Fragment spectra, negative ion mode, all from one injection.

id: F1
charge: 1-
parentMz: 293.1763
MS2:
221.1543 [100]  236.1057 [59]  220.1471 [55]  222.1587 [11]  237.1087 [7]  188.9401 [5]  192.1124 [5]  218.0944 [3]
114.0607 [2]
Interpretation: Composition C17H25O4-; not identified further. RT = 5.5 min.
Peak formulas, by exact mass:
  220.1471: C14H20O2-•
  221.1543: C14H21O2-
  236.1057: C13H16O4-•

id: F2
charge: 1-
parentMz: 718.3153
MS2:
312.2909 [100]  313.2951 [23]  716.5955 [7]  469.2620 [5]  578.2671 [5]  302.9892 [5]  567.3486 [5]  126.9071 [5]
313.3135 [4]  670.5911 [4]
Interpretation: Level 4: C37H43F2N7O6 | [M-H]-. RT = 10.8 min

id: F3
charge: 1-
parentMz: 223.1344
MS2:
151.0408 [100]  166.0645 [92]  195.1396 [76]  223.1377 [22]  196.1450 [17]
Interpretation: C13H19O3-; most likely C13H20O3 as [M-H]-. No structure assigned. RT = 6.4 min.
Peak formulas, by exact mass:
  151.0408: C8H7O3-
  166.0645: C9H10O3-•
  195.1396: C12H19O2-

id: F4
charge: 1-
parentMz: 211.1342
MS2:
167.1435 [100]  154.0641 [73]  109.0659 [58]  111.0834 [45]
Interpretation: Composition C12H19O3-; not identified further. RT = 6.9 min.
Peak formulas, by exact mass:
  109.0659: C7H9O-
  154.0641: C8H10O3-•
  167.1435: C11H19O-

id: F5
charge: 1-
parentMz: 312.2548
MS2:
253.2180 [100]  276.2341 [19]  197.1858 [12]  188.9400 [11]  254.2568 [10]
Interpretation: Composition C18H34NO3-; not identified further. RT = 8.3 min.
Peak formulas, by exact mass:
  253.2180: C16H29O2-
  276.2341: C18H30NO-
Candidates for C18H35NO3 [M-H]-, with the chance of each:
  N-palmitoylglycine, CCCCCCCCCCCCCCCC(=O)NCC(=O)O, p=36%
  2-acetamidohexadecanoic acid, CCCCCCCCCCCCCCC(NC(C)=O)C(=O)O, p=3%
  none of these, p=61%

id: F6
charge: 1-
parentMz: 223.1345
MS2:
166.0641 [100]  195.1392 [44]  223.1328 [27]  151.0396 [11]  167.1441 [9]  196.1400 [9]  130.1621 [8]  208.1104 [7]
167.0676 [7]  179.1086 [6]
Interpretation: C13H19O3-; most likely C13H20O3 as [M-H]-. No structure assigned. RT = 6.5 min.
Peak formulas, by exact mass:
  151.0396: C8H7O3-
  166.0641: C9H10O3-•
  167.1441: C11H19O-
  179.1086: C11H15O2-
  195.1392: C12H19O2-
  223.1328: C13H19O3- precursor

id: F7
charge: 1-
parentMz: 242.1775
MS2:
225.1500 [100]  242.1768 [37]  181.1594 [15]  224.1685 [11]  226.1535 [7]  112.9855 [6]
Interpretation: C13H24NO3-; most likely C13H25NO3 as [M-H]-. No structure assigned. Likely class: Fatty Acyls. RT = 9.6 min.
Peak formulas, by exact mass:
  181.1594: C12H21O-
  225.1500: C13H21O3-
  242.1768: C13H24NO3- precursor
Candidates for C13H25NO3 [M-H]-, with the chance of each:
  13-amino-13-oxotridecanoic acid, NC(=O)CCCCCCCCCCCC(=O)O (in silico), p=17%
  none of these, p=83%

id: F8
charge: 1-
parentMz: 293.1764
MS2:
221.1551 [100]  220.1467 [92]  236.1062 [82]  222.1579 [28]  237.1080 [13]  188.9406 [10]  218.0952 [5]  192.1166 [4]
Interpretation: Composition C17H25O4-; not identified further. RT = 13.8 min.
Peak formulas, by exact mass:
  220.1467: C14H20O2-•
  221.1551: C14H21O2-
  236.1062: C13H16O4-•

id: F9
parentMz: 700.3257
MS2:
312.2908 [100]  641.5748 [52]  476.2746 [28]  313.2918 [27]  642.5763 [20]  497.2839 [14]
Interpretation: No annotation. RT = 9.1 min

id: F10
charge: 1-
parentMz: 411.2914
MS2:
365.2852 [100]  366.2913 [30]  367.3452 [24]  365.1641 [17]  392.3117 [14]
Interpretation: Composition C27H39O3-; not identified further. RT = 10.5 min.
Peak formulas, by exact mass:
  365.2852: C26H37O-

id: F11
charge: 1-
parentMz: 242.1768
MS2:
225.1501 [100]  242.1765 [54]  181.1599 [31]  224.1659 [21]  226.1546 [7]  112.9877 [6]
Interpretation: C13H24NO3-; most likely C13H25NO3 as [M-H]-. No structure assigned. Likely class: Fatty Acyls. RT = 9.6 min.
Peak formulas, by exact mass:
  181.1599: C12H21O-
  224.1659: C13H22NO2-
  225.1501: C13H21O3-
  242.1765: C13H24NO3- precursor
Candidates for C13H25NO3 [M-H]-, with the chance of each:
  13-amino-13-oxotridecanoic acid, NC(=O)CCCCCCCCCCCC(=O)O (in silico), p=17%
  none of these, p=83%

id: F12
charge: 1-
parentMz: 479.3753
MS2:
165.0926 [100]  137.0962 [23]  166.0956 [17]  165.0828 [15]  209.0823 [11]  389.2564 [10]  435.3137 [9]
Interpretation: C29H51O5-; most likely C29H52O5 as [M-H]-. No structure assigned. RT = 9.9 min.
Peak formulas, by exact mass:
  165.0926: C10H13O2-
  209.0823: C11H13O4-
  435.3137: C26H43O5-

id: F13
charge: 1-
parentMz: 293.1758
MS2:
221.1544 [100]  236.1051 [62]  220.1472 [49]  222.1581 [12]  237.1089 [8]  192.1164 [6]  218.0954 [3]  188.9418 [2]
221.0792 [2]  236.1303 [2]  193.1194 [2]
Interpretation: Composition C17H25O4-; not identified further. RT = 5.5 min.
Peak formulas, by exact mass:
  220.1472: C14H20O2-•
  221.1544: C14H21O2-
  236.1051: C13H16O4-•

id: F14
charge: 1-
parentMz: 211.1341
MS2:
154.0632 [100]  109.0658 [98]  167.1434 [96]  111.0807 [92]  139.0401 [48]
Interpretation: Composition C12H19O3-; not identified further. RT = 6.8 min.
Peak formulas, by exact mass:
  109.0658: C7H9O-
  111.0807: C7H11O-
  139.0401: C7H7O3-
  154.0632: C8H10O3-•
  167.1434: C11H19O-

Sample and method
Organism: Asparagopsis taxiformis
MS platform: Bruker timsTOF
Study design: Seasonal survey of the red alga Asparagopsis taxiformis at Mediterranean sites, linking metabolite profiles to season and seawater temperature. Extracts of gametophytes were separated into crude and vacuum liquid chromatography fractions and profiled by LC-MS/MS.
Time: Winter
Sampling year: 2021
Material: gametophyte thalli
Project: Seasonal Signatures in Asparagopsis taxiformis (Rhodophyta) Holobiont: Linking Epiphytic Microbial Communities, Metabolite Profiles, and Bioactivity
